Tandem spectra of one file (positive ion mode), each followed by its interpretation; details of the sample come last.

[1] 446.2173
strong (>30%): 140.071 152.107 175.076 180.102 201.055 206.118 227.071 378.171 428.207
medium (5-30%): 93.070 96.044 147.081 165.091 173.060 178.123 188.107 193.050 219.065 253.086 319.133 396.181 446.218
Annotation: The ion is C24H32NO7+. RT = 474 s.
Assigned peaks: m/z 93.070 C7H9+ | m/z 96.044 C5H6NO+ | m/z 140.071 C7H10NO2+ | m/z 147.081 C10H11O+ | m/z 152.107 C9H14NO+ | m/z 165.091 C10H13O2+ | m/z 173.060 C11H9O2+ | m/z 175.076 C11H11O2+ | m/z 178.123 C11H16NO+ | m/z 180.102 C10H14NO2+ | m/z 188.107 C12H14NO+ | m/z 193.050 C10H9O4+ | m/z 201.055 C12H9O3+ | m/z 206.118 C12H16NO2+ | m/z 219.065 C12H11O4+ | m/z 227.071 C14H11O3+ | m/z 253.086 C16H13O3+ (loss of C8H19NO4) | m/z 319.133 C21H19O3+ (loss of C3H13NO4) | m/z 378.171 C23H24NO4+ (loss of CH8O3) | m/z 396.181 C23H26NO5+ (loss of CH6O2) | m/z 428.207 C24H30NO6+ (loss of H2O) | m/z 446.218 precursor

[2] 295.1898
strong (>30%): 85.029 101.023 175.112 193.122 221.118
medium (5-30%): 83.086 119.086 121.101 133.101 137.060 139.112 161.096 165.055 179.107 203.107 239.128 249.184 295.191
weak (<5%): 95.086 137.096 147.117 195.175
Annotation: Likely formula C17H26O4 ([M+H]+, ion C17H27O4+). RT = 577 s.
Assigned peaks: m/z 83.086 C6H11+ | m/z 85.029 C4H5O2+ | m/z 101.023 C4H5O3+ (loss of C13H22O) | m/z 119.086 C9H11+ (loss of C8H16O4) | m/z 121.101 C9H13+ (loss of C8H14O4) | m/z 133.101 C10H13+ (loss of C7H14O4) | m/z 137.060 C8H9O2+ (loss of C9H18O2) | m/z 137.096 C9H13O+ (loss of C8H14O3) | m/z 139.112 C9H15O+ (loss of C8H12O3) | m/z 161.096 C11H13O+ (loss of C6H14O3) | m/z 165.055 C9H9O3+ (loss of C8H18O) | m/z 175.112 C12H15O+ (loss of C5H12O3) | m/z 179.107 C11H15O2+ (loss of C6H12O2) | m/z 193.122 C12H17O2+ (loss of C5H10O2) | m/z 195.175 C13H23O+ (loss of C4H4O3) | m/z 221.118 C13H17O3+ (loss of C4H10O) | m/z 239.128 C13H19O4+ (loss of C4H8) | m/z 249.184 C16H25O2+ (loss of CH2O2) | m/z 295.191 precursor

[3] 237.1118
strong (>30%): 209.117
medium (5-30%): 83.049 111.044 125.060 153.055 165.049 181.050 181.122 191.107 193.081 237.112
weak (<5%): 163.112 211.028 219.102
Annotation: The ion is C13H17O4+. RT = 555 s.
Assigned peaks: m/z 83.049 C5H7O+ (loss of C8H10O3) | m/z 111.044 C6H7O2+ (loss of C7H10O2) | m/z 125.060 C7H9O2+ (loss of C6H8O2) | m/z 153.055 C8H9O3+ (loss of C5H8O) | m/z 163.112 C11H15O+ (loss of C2H2O3) | m/z 181.050 C9H9O4+ (loss of C4H8) | m/z 181.122 C11H17O2+ (loss of C2O2) | m/z 191.107 C12H15O2+ (loss of CH2O2) | m/z 209.117 C12H17O3+ (loss of CO) | m/z 237.112 precursor

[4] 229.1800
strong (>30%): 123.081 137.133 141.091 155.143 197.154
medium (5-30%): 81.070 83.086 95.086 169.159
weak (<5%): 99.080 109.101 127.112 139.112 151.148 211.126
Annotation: Likely formula C13H24O3 ([M+H]+, ion C13H25O3+). RT = 575 s.
Assigned peaks: m/z 81.070 C6H9+ (loss of C7H16O3) | m/z 83.086 C6H11+ (loss of C7H14O3) | m/z 95.086 C7H11+ (loss of C6H14O3) | m/z 123.081 C8H11O+ (loss of C5H14O2) | m/z 137.133 C10H17+ (loss of C3H8O3) | m/z 139.112 C9H15O+ (loss of C4H10O2) | m/z 141.091 C8H13O2+ (loss of C5H12O) | m/z 151.148 C11H19+ (loss of C2H6O3) | m/z 155.143 C10H19O+ (loss of C3H6O2) | m/z 169.159 C11H21O+ (loss of C2H4O2) | m/z 197.154 C12H21O2+ (loss of CH4O)

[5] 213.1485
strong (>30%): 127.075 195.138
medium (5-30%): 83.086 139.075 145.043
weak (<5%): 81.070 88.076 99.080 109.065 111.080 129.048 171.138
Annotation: The ion is C12H21O3+. RT = 524 s.
Assigned peaks: m/z 83.086 C6H11+ (loss of C6H10O3) | m/z 109.065 C7H9O+ (loss of C5H12O2) | m/z 127.075 C7H11O2+ (loss of C5H10O) | m/z 139.075 C8H11O2+ (loss of C4H10O) | m/z 171.138 C10H19O2+ (loss of C2H2O) | m/z 195.138 C12H19O2+ (loss of H2O)

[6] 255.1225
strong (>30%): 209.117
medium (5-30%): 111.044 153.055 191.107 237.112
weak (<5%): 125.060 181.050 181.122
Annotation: Likely formula C13H18O5 ([M+H]+, ion C13H19O5+). RT = 556 s.
Ranked candidates for C13H18O5 [M+H]+: 0.26 CC(=O)C(CC(=O)O)C1=C(O)CC(C)(C)CC1=O | 0.22 CC1(C)CC(=O)C(=C(O)CCCC(=O)O)C(=O)C1 | 0.09 CC1(C)CC2(C)CC(=O)C1C(C(=O)O)C2C(=O)O | 0.43 none of these
Assigned peaks: m/z 111.044 C6H7O2+ (loss of C7H12O3) | m/z 153.055 C8H9O3+ (loss of C5H10O2) | m/z 181.122 C11H17O2+ (loss of C2H2O3) | m/z 191.107 C12H15O2+ (loss of CH2O2 + H2O) | m/z 209.117 C12H17O3+ (loss of CH2O2) | m/z 237.112 C13H17O4+ (loss of H2O)

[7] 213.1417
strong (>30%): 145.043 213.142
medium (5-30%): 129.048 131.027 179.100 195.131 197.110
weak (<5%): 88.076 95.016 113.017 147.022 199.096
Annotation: No annotation. RT = 355 s

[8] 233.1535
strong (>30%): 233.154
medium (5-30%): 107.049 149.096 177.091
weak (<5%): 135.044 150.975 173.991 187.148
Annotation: The ion is C15H21O2+. RT = 609 s.
Assigned peaks: m/z 107.049 C7H7O+ (loss of C8H14O) | m/z 135.044 C8H7O2+ (loss of C7H14) | m/z 149.096 C10H13O+ (loss of C5H8O) | m/z 177.091 C11H13O2+ (loss of C4H8) | m/z 187.148 C14H19+ (loss of CH2O2) | m/z 233.154 precursor

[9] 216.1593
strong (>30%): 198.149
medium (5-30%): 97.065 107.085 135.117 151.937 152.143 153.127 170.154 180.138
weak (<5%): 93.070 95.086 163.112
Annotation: Likely formula C11H21NO3 ([M+H]+, ion C11H22NO3+). RT = 347 s.
Ranked candidates for C11H21NO3 [M+H]+: 0.19 11-amino-11-oxoundecanoic acid, NC(=O)CCCCCCCCCC(=O)O (in silico) | 0.03 11-amino-2-oxoundecanoic acid, NCCCCCCCCCC(=O)C(=O)O | 0.78 none of these
Assigned peaks: m/z 93.070 C7H9+ (loss of C4H13NO3) | m/z 97.065 C6H9O+ (loss of C5H13NO2) | m/z 107.085 C8H11+ (loss of C3H11NO3) | m/z 135.117 C10H15+ (loss of CH7NO3) | m/z 152.143 C10H18N+ (loss of CH2O2 + H2O) | m/z 153.127 C10H17O+ (loss of CH5NO2) | m/z 163.112 C11H15O+ (loss of 2 H2O + NH3) | m/z 170.154 C10H20NO+ (loss of CH2O2) | m/z 180.138 C11H18NO+ (loss of 2 H2O) | m/z 198.149 C11H20NO2+ (loss of H2O)

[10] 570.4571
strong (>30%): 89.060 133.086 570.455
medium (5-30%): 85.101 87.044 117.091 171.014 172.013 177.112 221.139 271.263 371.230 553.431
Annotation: Level 3: related to the [M+NH4]+ ion of Polidocanol, CCCCCCCCCCCCOCCOCCOCCOCCOCCOCCOCCOCCOCCO, with -CH2O (-30.0106 Da). 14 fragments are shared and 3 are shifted. Likely C29H60O9, observed as [M+NH4]+. The formula is firmer than the structure. RT = 665 s.
Assigned peaks: m/z 85.101 C6H13+ | m/z 87.044 C4H7O2+ | m/z 89.060 C4H9O2+ | m/z 117.091 C6H13O2+ | m/z 133.086 C6H13O3+ | m/z 177.112 C8H17O4+ | m/z 221.139 C10H21O5+ | m/z 271.263 C17H35O2+ | m/z 371.230 C16H35O9+ (loss of C13H29N) | m/z 553.431 C29H61O9+ (loss of NH3) | m/z 570.455 precursor

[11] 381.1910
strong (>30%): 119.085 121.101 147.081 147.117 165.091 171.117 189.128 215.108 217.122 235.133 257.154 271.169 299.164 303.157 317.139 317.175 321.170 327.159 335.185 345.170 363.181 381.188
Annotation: Likely formula C20H28O7 ([M+H]+, ion C20H29O7+). RT = 400 s.
Assigned peaks: m/z 119.085 C9H11+ | m/z 121.101 C9H13+ | m/z 147.081 C10H11O+ | m/z 147.117 C11H15+ | m/z 165.091 C10H13O2+ | m/z 171.117 C13H15+ | m/z 189.128 C13H17O+ (loss of C7H12O6) | m/z 217.122 C14H17O2+ (loss of C6H12O5) | m/z 235.133 C14H19O3+ (loss of C6H10O4) | m/z 257.154 C17H21O2+ (loss of C3H8O5) | m/z 271.169 C18H23O2+ (loss of C2H6O5) | m/z 299.164 C19H23O3+ (loss of CH6O4) | m/z 317.139 C18H21O5+ (loss of C2H8O2) | m/z 317.175 C19H25O4+ (loss of CH2O2 + H2O) | m/z 321.170 C18H25O5+ (loss of C2H4O2) | m/z 327.159 C20H23O4+ (loss of 3 H2O) | m/z 335.185 C19H27O5+ (loss of CH2O2) | m/z 345.170 C20H25O5+ (loss of 2 H2O) | m/z 363.181 C20H27O6+ (loss of H2O) | m/z 381.188 precursor

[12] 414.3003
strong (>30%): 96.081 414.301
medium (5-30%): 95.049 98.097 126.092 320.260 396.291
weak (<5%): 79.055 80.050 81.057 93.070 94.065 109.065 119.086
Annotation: The ion is C26H40NO3+. RT = 483 s.
Assigned peaks: m/z 94.065 C6H8N+ | m/z 95.049 C6H7O+ | m/z 96.081 C6H10N+ | m/z 98.097 C6H12N+ | m/z 126.092 C7H12NO+ | m/z 320.260 C20H34NO2+ (loss of C6H6O) | m/z 396.291 C26H38NO2+ (loss of H2O) | m/z 414.301 precursor

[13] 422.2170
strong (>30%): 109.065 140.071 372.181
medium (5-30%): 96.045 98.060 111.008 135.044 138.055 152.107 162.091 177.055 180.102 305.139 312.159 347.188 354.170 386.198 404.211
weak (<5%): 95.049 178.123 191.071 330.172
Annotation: The ion is C22H32NO7+. RT = 365 s.
Assigned peaks: m/z 95.049 C6H7O+ | m/z 96.045 C5H6NO+ | m/z 98.060 C5H8NO+ | m/z 109.065 C7H9O+ | m/z 111.008 C5H3O3+ | m/z 135.044 C8H7O2+ | m/z 138.055 C7H8NO2+ | m/z 140.071 C7H10NO2+ | m/z 152.107 C9H14NO+ | m/z 162.091 C10H12NO+ | m/z 177.055 C10H9O3+ | m/z 178.123 C11H16NO+ | m/z 180.102 C10H14NO2+ | m/z 191.071 C11H11O3+ | m/z 305.139 C17H21O5+ (loss of C5H11NO2) | m/z 312.159 C19H22NO3+ (loss of C3H10O4) | m/z 330.172 C19H24NO4+ (loss of C3H8O3) | m/z 354.170 C21H24NO4+ (loss of CH8O3) | m/z 372.181 C21H26NO5+ (loss of CH6O2) | m/z 386.198 C22H28NO5+ (loss of 2 H2O)

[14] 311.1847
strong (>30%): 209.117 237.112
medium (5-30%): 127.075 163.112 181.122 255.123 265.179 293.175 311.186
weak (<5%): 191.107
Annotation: The ion is C17H27O5+. RT = 510 s.
Assigned peaks: m/z 127.075 C7H11O2+ (loss of C10H16O3) | m/z 163.112 C11H15O+ (loss of C6H12O4) | m/z 181.122 C11H17O2+ (loss of C6H10O3) | m/z 191.107 C12H15O2+ (loss of C5H12O3) | m/z 209.117 C12H17O3+ (loss of C5H10O2) | m/z 237.112 C13H17O4+ (loss of C4H10O) | m/z 255.123 C13H19O5+ (loss of C4H8) | m/z 265.179 C16H25O3+ (loss of CH2O2) | m/z 293.175 C17H25O4+ (loss of H2O) | m/z 311.186 precursor

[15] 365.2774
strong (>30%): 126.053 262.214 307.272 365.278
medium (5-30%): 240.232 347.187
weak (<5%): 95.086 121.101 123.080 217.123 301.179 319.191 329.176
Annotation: Lauramidopropyl betaine, CCCCCCCCCCCC(=O)NCCC[N+](C)(C)CC(=O)[O-] or a close isomer (C19H38N2O3, [M+Na]+). Class: Carboxylic acids and derivatives. RT = 513 s.
Ranked candidates for C19H38N2O3 [M+Na]+: 0.93 Lauramidopropyl betaine, CCCCCCCCCCCC(=O)NCCC[N+](C)(C)CC(=O)[O-] | 0.07 none of these
Assigned peaks: m/z 121.101 C9H13+ | m/z 126.053 C4H9NNaO2+ | m/z 240.232 C15H30NO+ (loss of C4H8NNaO2) | m/z 262.214 C15H29NNaO+ (loss of C4H9NO2) | m/z 307.272 C17H36N2NaO+ (loss of C2H2O2) | m/z 365.278 precursor

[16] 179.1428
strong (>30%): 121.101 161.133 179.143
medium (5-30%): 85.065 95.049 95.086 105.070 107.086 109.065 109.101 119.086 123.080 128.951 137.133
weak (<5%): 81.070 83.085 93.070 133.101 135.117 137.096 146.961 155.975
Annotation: Likely formula C12H18O ([M+H]+, ion C12H19O+). RT = 599 s.
Assigned peaks: m/z 81.070 C6H9+ (loss of C6H10O) | m/z 85.065 C5H9O+ (loss of C7H10) | m/z 93.070 C7H9+ (loss of C5H10O) | m/z 95.049 C6H7O+ (loss of C6H12) | m/z 95.086 C7H11+ (loss of C5H8O) | m/z 105.070 C8H9+ (loss of C4H10O) | m/z 107.086 C8H11+ (loss of C4H8O) | m/z 109.065 C7H9O+ (loss of C5H10) | m/z 109.101 C8H13+ (loss of C4H6O) | m/z 119.086 C9H11+ (loss of C3H8O) | m/z 121.101 C9H13+ (loss of C3H6O) | m/z 123.080 C8H11O+ (loss of C4H8) | m/z 133.101 C10H13+ (loss of C2H6O) | m/z 135.117 C10H15+ (loss of C2H4O) | m/z 137.096 C9H13O+ (loss of C3H6) | m/z 137.133 C10H17+ (loss of C2H2O) | m/z 161.133 C12H17+ (loss of H2O) | m/z 179.143 precursor

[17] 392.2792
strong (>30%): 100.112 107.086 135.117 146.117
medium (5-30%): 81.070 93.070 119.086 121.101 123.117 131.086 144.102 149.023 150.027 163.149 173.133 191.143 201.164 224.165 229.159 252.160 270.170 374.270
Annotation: The ion is C23H38NO4+. RT = 625 s.
Assigned peaks: m/z 81.070 C6H9+ | m/z 93.070 C7H9+ | m/z 100.112 C6H14N+ | m/z 107.086 C8H11+ | m/z 119.086 C9H11+ | m/z 121.101 C9H13+ | m/z 123.117 C9H15+ | m/z 131.086 C10H11+ | m/z 135.117 C10H15+ | m/z 144.102 C7H14NO2+ | m/z 146.117 C7H16NO2+ | m/z 149.023 C8H5O3+ | m/z 163.149 C12H19+ | m/z 173.133 C13H17+ | m/z 191.143 C13H19O+ | m/z 201.164 C15H21+ (loss of C8H17NO4) | m/z 224.165 C13H22NO2+ (loss of C10H16O2) | m/z 229.159 C16H21O+ (loss of C7H17NO3) | m/z 252.160 C14H22NO3+ (loss of C9H16O) | m/z 270.170 C14H24NO4+ (loss of C9H14) | m/z 374.270 C23H36NO3+ (loss of H2O)

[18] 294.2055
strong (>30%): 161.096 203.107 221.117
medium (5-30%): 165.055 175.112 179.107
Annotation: The ion is C17H28NO3+. RT = 623 s.
Assigned peaks: m/z 161.096 C11H13O+ (loss of C6H15NO2) | m/z 165.055 C9H9O3+ (loss of C8H19N) | m/z 175.112 C12H15O+ (loss of C5H13NO2) | m/z 179.107 C11H15O2+ (loss of C6H13NO) | m/z 221.117 C13H17O3+ (loss of C4H11N)

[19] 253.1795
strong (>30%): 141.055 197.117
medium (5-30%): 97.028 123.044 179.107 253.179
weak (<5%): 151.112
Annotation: Likely formula C15H24O3 ([M+H]+, ion C15H25O3+). RT = 596 s.
Ranked candidates for C15H24O3 [M+H]+: 0.09 5,7-ditert-butyl-8-oxabicyclo[3.2.1]octane-3,6-dione, CC(C)(C)C1C(=O)C2(C(C)(C)C)CC(=O)CC1O2 | 0.04 CC(C)(C)CC(=O)C=CC=CC(=O)OC(C)(C)C (in silico) | 0.87 none of these
Assigned peaks: m/z 97.028 C5H5O2+ (loss of C10H20O) | m/z 123.044 C7H7O2+ (loss of C8H18O) | m/z 141.055 C7H9O3+ (loss of C8H16) | m/z 179.107 C11H15O2+ (loss of C4H10O) | m/z 197.117 C11H17O3+ (loss of C4H8) | m/z 253.179 precursor

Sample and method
Source given for the study: environmental samples
Acquired on: Q Exactive
Preparation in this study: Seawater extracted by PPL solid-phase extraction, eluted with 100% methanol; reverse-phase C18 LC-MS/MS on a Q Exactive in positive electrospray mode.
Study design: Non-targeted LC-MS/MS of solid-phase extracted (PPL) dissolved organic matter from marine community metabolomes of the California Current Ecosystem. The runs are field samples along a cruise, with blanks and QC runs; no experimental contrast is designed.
Material: seawater dissolved organic matter
Method: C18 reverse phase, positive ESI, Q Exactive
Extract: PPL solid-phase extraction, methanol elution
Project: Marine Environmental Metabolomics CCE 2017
